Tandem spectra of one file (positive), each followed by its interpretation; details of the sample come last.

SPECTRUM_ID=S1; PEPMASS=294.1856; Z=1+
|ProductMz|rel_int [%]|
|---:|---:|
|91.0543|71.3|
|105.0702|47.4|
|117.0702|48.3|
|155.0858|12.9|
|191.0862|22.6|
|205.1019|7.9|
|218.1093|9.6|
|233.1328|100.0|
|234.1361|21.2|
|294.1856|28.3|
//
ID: Ion formula C20H24NO+; adduct and structure open. Estimated probability 1.00. Observed at 3.8 min.
Fragment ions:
294.1856: precursor
233.1328: C18H17+ loss of C2H7NO
205.1019: C16H13+ loss of C4H11NO
191.0862: C15H11+
155.0858: C12H11+
117.0702: C9H9+
105.0702: C8H9+
91.0543: C7H7+

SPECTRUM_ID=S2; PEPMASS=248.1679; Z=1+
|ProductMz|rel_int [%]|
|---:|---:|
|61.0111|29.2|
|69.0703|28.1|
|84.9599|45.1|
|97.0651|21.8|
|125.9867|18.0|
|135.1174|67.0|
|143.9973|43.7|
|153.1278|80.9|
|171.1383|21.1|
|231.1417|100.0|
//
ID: Ion formula C12H26NO2S+; adduct and structure open. Estimated probability 0.98. Observed at 3.5 min.
Fragment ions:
231.1417: C12H23O2S+ loss of NH3
171.1383: C10H19O2+ loss of C2H7NS
153.1278: C10H17O+ loss of C2H9NOS
135.1174: C10H15+
97.0651: C6H9O+
69.0703: C5H9+
61.0111: C2H5S+

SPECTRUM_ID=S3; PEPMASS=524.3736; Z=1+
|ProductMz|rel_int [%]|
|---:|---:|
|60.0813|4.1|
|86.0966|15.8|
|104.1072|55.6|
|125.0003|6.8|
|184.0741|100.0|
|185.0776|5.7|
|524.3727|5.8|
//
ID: Fragments are those of a lysophosphatidylcholine. Mass fits LPC 18:0, C26H54NO7P, as [M+H]+. Observed at 3.4 min.
Fragment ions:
524.3727: precursor
184.0741: C5H15NO4P+
125.0003: C2H6O4P+
104.1072: C5H14NO+
86.0966: C5H12N+
60.0813: C3H10N+

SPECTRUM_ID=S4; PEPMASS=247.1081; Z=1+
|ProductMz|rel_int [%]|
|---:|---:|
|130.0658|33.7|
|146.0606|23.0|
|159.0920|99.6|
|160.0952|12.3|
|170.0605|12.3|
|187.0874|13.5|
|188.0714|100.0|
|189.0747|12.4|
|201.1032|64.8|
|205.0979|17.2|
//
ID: Neutral formula C13H14N2O3 ([M+H]+); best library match N-Acetyltryptophan, SMILES c1cccc2c(CC(NC(C)=O)C(=O)O)c[nH]c12. Observed at 2.4 min.
Fragment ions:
205.0979: C11H13N2O2+ loss of C2H2O
201.1032: C12H13N2O+ loss of CH2O2
188.0714: C11H10NO2+ loss of C2H5NO
187.0874: C11H11N2O+ loss of C2H4O2
170.0605: C11H8NO+ loss of C2H7NO2
159.0920: C10H11N2+ tryptophan immonium
146.0606: C9H8NO+
130.0658: C9H8N+ indolylmethyl (quinolinium)

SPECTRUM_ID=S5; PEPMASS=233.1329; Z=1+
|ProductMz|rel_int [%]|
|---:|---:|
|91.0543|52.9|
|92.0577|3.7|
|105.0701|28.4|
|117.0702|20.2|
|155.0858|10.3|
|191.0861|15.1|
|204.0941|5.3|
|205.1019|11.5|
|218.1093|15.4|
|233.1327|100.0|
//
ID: Ion formula C18H17+; adduct and structure open. Estimated probability 1.00. Observed at 3.7 min.
Fragment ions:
233.1327: precursor
218.1093: C17H14+•
205.1019: C16H13+ loss of C2H4
204.0941: C16H12+•
191.0861: C15H11+ loss of C3H6
155.0858: C12H11+ loss of C6H6
117.0702: C9H9+
105.0701: C8H9+
91.0543: C7H7+

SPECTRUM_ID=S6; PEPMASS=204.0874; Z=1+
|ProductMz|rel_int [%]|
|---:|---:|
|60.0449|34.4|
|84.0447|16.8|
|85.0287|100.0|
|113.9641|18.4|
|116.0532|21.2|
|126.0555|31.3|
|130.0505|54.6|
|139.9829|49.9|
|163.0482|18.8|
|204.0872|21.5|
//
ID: Ion formula C8H14NO5+; adduct and structure open. Estimated probability 0.97. Observed at 3.3 min.
Fragment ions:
204.0872: precursor
130.0505: C5H8NO3+ loss of C3H6O2
126.0555: C6H8NO2+ loss of C2H6O3
85.0287: C4H5O2+
84.0447: C4H6NO+
60.0449: C2H6NO+
Chance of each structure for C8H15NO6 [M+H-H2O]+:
N-Acetyl-glucopyranosylamine, CC(=O)NC1OC(CO)C(O)C(O)C1O (11%)
not listed (89%)

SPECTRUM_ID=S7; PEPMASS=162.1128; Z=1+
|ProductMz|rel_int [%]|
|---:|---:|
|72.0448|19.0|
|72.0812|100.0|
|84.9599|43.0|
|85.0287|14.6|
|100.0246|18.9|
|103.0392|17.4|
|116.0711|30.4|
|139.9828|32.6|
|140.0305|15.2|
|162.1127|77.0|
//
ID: Ion formula C7H16NO3+; adduct and structure open. Estimated probability 1.00. Observed at 2.4 min.
Fragment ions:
162.1127: precursor
116.0711: C5H10NO2+ loss of C2H6O
103.0392: C4H7O3+ loss of C3H9N
85.0287: C4H5O2+ loss of C3H11NO
72.0812: C4H10N+ loss of C3H6O3
72.0448: C3H6NO+ loss of C4H10O2

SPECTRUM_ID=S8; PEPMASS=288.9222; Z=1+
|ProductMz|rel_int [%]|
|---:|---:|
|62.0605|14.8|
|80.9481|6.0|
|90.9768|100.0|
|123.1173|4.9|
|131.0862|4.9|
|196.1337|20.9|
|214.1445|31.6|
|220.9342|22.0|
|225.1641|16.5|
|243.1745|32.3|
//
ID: Not annotated. Observed at 3.9 min.

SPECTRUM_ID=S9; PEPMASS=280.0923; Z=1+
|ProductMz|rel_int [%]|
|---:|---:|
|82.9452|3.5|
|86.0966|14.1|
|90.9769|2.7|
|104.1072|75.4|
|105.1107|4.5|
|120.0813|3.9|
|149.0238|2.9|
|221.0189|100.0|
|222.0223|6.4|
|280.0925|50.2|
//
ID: [M+Na]+ of C8H20NO6P: Glycero-3-phosphocholine, C[N+](C)(C)CCOP(=O)([O-])OCC(O)CO. Class: Glycerophospholipids. Estimated probability 0.97. Observed at 2.2 min.
Fragment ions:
280.0925: precursor
221.0189: C5H11NaO6P+ loss of C3H9N
104.1072: C5H14NO+ choline
86.0966: C5H12N+
Chance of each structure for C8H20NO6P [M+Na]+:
Glycero-3-phosphocholine, C[N+](C)(C)CCOP(=O)([O-])OCC(O)CO (97%)
not listed (3%)

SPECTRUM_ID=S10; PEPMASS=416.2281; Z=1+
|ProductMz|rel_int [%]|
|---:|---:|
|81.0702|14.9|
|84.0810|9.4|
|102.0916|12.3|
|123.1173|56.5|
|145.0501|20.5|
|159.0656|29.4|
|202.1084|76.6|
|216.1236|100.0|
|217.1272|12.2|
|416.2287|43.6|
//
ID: Ion C20H34NO8+, likely [M+H]+ of C20H33NO8; structure open. Estimated probability 0.97. Observed at 2.1 min.
Fragment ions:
416.2287: precursor
216.1236: C10H18NO4+
202.1084: C9H16NO4+
159.0656: C7H11O4+
145.0501: C6H9O4+
123.1173: C9H15+
102.0916: C5H12NO+
84.0810: C5H10N+
81.0702: C6H9+
Chance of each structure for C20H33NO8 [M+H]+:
COC(=O)CCC(=O)OCCN1C(C)(C)CC(OC(=O)CCC(=O)O)CC1(C)C (in silico) (17%)
not listed (83%)

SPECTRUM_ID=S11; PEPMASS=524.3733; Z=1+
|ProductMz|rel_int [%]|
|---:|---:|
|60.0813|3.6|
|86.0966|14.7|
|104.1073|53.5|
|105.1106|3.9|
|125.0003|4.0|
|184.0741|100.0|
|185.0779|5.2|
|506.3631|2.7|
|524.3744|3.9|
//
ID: Fragments are those of a lysophosphatidylcholine. Mass fits LPC 18:0, C26H54NO7P, as [M+H]+. Observed at 2.4 min.
Fragment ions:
524.3744: precursor
184.0741: C5H15NO4P+
125.0003: C2H6O4P+
104.1073: C5H14NO+
86.0966: C5H12N+

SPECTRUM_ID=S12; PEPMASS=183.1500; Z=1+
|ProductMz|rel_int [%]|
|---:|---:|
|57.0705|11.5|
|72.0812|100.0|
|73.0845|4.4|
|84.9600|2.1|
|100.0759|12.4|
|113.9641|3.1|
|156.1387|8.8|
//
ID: Ion formula C10H19N2O+; adduct and structure open. Estimated probability 1.00. Observed at 2.8 min.
Fragment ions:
156.1387: C9H18NO+ loss of HCN
100.0759: C5H10NO+ loss of C5H9N
72.0812: C4H10N+
57.0705: C4H9+

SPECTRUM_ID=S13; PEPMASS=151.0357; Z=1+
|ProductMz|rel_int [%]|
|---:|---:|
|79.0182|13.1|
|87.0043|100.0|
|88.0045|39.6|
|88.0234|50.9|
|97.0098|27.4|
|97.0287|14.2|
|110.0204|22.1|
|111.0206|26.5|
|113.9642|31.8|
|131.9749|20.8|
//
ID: No annotation. Observed at 3.3 min.

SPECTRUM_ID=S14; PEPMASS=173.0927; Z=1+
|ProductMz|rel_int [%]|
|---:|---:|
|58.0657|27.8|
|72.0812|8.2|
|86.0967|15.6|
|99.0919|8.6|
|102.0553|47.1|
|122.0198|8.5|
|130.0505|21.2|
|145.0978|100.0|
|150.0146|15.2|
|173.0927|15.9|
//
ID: Tentative composition C7H13N2O3+. Class: Carboxylic acids and derivatives. Estimated probability 0.71. Observed at 2.8 min.
Fragment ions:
173.0927: precursor
145.0978: C6H13N2O2+ loss of CO
130.0505: C5H8NO3+ loss of C2H5N
102.0553: C4H8NO2+ loss of C3H5NO
99.0919: C5H11N2+ loss of C2H2O3
86.0967: C5H12N+ loss of C2HNO3
72.0812: C4H10N+
58.0657: C3H8N+

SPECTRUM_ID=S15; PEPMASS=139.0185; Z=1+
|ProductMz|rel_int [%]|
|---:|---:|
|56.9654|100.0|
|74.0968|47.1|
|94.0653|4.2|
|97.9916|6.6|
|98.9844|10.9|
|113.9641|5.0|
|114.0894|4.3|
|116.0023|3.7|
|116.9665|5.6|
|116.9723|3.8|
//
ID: Unassigned. Observed at 2.3 min.

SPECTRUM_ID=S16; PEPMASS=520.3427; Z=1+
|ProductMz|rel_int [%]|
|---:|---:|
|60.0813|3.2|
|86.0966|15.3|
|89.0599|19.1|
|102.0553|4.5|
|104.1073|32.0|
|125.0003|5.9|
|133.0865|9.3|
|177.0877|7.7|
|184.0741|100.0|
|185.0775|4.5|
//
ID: LPC 18:2, C26H50NO7P, [M+H]+; lysophosphatidylcholine by its class-specific fragments. Observed at 2.2 min.
Fragment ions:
184.0741: C5H15NO4P+
125.0003: C2H6O4P+
104.1073: C5H14NO+
102.0553: C4H8NO2+
86.0966: C5H12N+

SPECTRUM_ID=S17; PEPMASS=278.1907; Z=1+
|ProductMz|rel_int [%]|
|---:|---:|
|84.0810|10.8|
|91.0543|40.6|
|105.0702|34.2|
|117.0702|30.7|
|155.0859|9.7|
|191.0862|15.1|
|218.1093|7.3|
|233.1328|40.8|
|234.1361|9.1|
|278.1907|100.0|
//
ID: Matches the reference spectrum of Amitriptyline. Formula C20H23N, ion [M+H]+, structure CN(C)CCC=C1c2ccccc2CCc2ccccc21. Class: Benzenoids / Dibenzocycloheptenes. Observed at 3.9 min.
Fragment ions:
278.1907: precursor
233.1328: C18H17+ loss of C2H7N
218.1093: C17H14+•
191.0862: C15H11+ loss of C5H13N
155.0859: C12H11+
117.0702: C9H9+
105.0702: C8H9+
91.0543: C7H7+ benzyl/tropylium
84.0810: C5H10N+

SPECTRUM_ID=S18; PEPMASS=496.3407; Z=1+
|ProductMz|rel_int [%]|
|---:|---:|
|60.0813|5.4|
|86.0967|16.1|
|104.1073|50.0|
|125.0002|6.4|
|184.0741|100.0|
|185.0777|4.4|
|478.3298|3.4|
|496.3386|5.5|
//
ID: lysophosphatidylcholine; LPC 16:0; C24H50NO7P; [M+H]+. Observed at 2.3 min.
Fragment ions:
496.3386: precursor
184.0741: C5H15NO4P+
125.0002: C2H6O4P+
104.1073: C5H14NO+
86.0967: C5H12N+
60.0813: C3H10N+

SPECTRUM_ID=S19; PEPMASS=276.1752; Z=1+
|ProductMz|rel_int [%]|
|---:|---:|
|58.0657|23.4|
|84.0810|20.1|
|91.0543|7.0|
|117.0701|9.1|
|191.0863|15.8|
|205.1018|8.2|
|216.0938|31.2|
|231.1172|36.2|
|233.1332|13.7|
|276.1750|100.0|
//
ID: Ion C20H22N+, likely [M+H]+ of C20H21N; structure open. Class: Dibenzocycloheptenes. Estimated probability 0.98. Observed at 3.6 min.
Fragment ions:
276.1750: precursor
233.1332: C18H17+ loss of C2H5N
231.1172: C18H15+ loss of C2H7N
216.0938: C17H12+•
205.1018: C16H13+ loss of C4H9N
191.0863: C15H11+ loss of C5H11N
117.0701: C9H9+
91.0543: C7H7+
84.0810: C5H10N+
58.0657: C3H8N+
Chance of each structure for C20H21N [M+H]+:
cyclobenzaprine, CN(C)CCC=C1c2ccccc2C=Cc2ccccc21 (46%)
CN(C)CCC=C1C=c2ccccc2=Cc2ccccc21 (6%)
not listed (48%)

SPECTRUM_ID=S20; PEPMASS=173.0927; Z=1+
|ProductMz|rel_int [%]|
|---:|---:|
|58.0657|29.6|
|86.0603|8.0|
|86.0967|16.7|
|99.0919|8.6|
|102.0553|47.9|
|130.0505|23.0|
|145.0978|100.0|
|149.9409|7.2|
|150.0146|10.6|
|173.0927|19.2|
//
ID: Tentative composition C7H13N2O3+. Class: Carboxylic acids and derivatives. Estimated probability 0.71. Observed at 2.3 min.
Fragment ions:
173.0927: precursor
145.0978: C6H13N2O2+ loss of CO
130.0505: C5H8NO3+ loss of C2H5N
102.0553: C4H8NO2+ loss of C3H5NO
99.0919: C5H11N2+ loss of C2H2O3
86.0967: C5H12N+ loss of C2HNO3
86.0603: C4H8NO+ loss of C3H5NO2
58.0657: C3H8N+

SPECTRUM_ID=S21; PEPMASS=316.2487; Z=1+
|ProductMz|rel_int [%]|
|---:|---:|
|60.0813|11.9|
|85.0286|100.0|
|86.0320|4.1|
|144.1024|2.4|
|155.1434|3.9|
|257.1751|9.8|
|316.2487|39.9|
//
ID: [M+H]+ of CAR 10:0, C17H33NO4; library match, given at the level the spectrum supports. Branching and the place of the chain on the backbone are not determined. Observed at 4.0 min.
Fragment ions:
316.2487: precursor
257.1751: C14H25O4+ loss of C3H9N
155.1434: C10H19O+
144.1024: C7H14NO2+
85.0286: C4H5O2+
60.0813: C3H10N+

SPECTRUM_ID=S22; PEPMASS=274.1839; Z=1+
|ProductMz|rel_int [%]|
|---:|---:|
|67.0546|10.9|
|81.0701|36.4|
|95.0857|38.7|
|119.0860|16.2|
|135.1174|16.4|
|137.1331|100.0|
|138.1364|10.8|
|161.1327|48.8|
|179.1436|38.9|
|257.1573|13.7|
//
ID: Ion formula C14H28NO2S+; adduct and structure open. Estimated probability 0.96. Observed at 3.8 min.
Fragment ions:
257.1573: C14H25O2S+ loss of NH3
179.1436: C12H19O+ loss of C2H9NOS
161.1327: C12H17+
137.1331: C10H17+
135.1174: C10H15+
119.0860: C9H11+
95.0857: C7H11+
81.0701: C6H9+
67.0546: C5H7+

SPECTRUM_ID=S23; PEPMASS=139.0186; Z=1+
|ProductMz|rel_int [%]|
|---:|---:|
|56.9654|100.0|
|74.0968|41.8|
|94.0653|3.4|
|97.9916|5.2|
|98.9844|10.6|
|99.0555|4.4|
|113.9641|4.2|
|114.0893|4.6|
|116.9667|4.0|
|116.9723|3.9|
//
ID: Not annotated. Observed at 2.7 min.

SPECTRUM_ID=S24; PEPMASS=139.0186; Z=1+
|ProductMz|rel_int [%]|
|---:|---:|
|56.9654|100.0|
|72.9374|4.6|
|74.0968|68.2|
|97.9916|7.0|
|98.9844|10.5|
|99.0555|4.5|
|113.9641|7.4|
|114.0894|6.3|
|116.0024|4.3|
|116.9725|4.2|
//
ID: Unassigned. Observed at 3.1 min.

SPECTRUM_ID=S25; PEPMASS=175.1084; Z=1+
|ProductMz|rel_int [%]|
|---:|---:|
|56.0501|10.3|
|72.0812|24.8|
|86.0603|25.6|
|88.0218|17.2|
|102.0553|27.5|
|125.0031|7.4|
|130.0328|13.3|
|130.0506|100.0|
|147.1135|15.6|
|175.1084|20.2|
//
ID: Ion formula C7H15N2O3+; adduct and structure open. Estimated probability 1.00. Observed at 2.8 min.
Fragment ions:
175.1084: precursor
147.1135: C6H15N2O2+ loss of CO
130.0506: C5H8NO3+ loss of C2H7N
102.0553: C4H8NO2+ loss of C3H7NO
86.0603: C4H8NO+ loss of C3H7NO2
72.0812: C4H10N+
56.0501: C3H6N+

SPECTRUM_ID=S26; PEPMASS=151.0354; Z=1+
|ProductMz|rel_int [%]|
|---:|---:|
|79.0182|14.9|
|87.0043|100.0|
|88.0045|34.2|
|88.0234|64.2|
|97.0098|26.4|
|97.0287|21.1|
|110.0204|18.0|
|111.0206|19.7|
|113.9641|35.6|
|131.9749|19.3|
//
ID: Unassigned. Observed at 2.9 min.

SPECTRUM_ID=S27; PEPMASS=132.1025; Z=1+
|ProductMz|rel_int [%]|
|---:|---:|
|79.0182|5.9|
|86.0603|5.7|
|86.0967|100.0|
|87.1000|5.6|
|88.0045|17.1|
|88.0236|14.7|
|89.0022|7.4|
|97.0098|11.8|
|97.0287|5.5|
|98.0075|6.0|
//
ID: Ion C6H14NO2+, likely [M+H]+ of C6H13NO2; structure open. Estimated probability 0.95. Observed at 2.2 min.
Fragment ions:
86.0967: C5H12N+ loss of CH2O2
86.0603: C4H8NO+ loss of C2H6O
Chance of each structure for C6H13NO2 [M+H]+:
Leucine, CC(C)CC(N)C(=O)O (34%)
Isoleucine, CCC(C)C(N)C(=O)O (8%)
Norleucine, CCCCC(N)C(=O)O (3%)
not listed (55%)

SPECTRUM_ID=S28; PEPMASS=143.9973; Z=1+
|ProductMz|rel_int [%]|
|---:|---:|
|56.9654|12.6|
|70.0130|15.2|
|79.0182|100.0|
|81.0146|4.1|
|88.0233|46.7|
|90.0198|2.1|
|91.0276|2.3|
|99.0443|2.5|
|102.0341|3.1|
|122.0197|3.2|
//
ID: Unassigned. Observed at 2.8 min.

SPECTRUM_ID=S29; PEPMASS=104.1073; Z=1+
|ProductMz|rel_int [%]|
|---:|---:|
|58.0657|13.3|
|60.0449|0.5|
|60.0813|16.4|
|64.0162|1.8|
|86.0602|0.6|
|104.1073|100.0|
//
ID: Ion formula C5H14NO+; adduct and structure open. Class: Organonitrogen compounds. Possibly formed in the source. Estimated probability 1.00. Observed at 2.2 min.
Fragment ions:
104.1073: precursor
60.0813: C3H10N+ loss of C2H4O
58.0657: C3H8N+ loss of C2H6O

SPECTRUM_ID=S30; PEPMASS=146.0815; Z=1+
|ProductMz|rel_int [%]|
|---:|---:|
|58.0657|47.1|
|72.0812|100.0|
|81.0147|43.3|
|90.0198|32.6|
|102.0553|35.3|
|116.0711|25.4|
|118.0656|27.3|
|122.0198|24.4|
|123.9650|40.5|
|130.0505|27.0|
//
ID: Ion C6H12NO3+, likely [M+H]+ of C6H11NO3; structure open. Estimated probability 0.91. Observed at 3.2 min.
Fragment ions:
130.0505: C5H8NO3+ loss of CH4
116.0711: C5H10NO2+ loss of CH2O
102.0553: C4H8NO2+ loss of C2H4O
90.0198: C2H4NO3+ loss of C4H8
72.0812: C4H10N+ loss of C2H2O3
58.0657: C3H8N+ loss of C3H4O3
Chance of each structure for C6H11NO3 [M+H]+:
N-Isobutyrylglycine, CC(C)C(=O)NCC(=O)O (6%)
N-butyrylglycine, CCCC(=O)NCC(=O)O (4%)
2-acetamidobutanoic acid, CCC(NC(C)=O)C(=O)O (3%)
not listed (87%)

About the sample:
Source: Mus musculus
Mass spectrometer: Q Exactive
Preparation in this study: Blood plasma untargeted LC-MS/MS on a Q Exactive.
Time: 10 weeks
Material: blood plasma
Title: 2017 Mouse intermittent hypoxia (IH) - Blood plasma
Tags: intermittent hypoxia, Blood plasma
